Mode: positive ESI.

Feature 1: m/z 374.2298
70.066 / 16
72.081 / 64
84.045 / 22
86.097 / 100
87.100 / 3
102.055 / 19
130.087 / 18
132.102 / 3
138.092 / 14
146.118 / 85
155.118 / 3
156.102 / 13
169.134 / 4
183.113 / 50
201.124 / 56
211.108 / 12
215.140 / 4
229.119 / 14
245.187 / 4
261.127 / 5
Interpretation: Peaks explained: 201.124 C9H17N2O3+, 183.113 C9H15N2O2+, 146.118 C7H16NO2+, 86.097 C5H12N+, 84.045 C4H6NO+, 72.081 C4H10N+. Likely formula C17H31N3O6 ([M+H]+, ion C17H32N3O6+). Class: Polypeptides. Observed at 8.1 min.

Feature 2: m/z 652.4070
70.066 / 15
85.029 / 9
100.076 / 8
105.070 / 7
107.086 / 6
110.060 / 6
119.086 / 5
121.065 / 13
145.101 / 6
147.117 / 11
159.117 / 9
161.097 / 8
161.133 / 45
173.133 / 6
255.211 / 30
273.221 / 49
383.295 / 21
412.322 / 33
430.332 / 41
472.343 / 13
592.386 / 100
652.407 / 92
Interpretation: Assigned ions: 592.386 C33H54NO8+, 430.332 C27H44NO3+, 273.221 C19H29O+, 161.133 C12H17+. Likely formula C35H57NO10 ([M+H]+, ion C35H58NO10+). Class: Steroids and steroid derivatives. Observed at 8.2 min.
Candidates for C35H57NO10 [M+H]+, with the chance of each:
0.11 CC(=O)OC1CC(CO)CNC12OC1CC3C4CCC5CC(OC6OC(CO)C(O)C(O)C6O)CCC5(C)C4CCC3(C)C1C2C (in silico)
0.89 other

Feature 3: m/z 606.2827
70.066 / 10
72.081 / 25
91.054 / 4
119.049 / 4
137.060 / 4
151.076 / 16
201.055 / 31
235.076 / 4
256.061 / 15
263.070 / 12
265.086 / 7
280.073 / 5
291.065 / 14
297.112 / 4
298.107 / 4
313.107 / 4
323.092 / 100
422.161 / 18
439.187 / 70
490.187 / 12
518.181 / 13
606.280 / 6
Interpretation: Fragment formulas: 439.187 C24H27N2O6+, 422.161 C24H24NO6+, 323.092 C19H15O5+, 201.055 C12H9O3+, 151.076 C9H11O2+, 72.081 C4H10N+. Likely formula C33H39N3O8 ([M+H]+, ion C33H40N3O8+). Observed at 8.2 min.

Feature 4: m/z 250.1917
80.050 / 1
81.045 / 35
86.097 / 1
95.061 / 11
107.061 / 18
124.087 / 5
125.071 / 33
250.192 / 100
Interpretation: Best ion formula, uncertain: C14H24N3O+. Observed at 8.2 min.

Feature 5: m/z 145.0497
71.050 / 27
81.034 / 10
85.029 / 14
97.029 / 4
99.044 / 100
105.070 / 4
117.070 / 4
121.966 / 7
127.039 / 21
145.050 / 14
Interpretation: The ion is C6H9O4+. Observed at 8.2 min.

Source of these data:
Species: Solanum lycopersicum
MS platform: Q Exactive
Run details: extract: methanol-water (1:1); material: Endocarp; method: Scherzo column, positive ESI, Q Exactive
Study: Tomato Endophyte Positive Mode
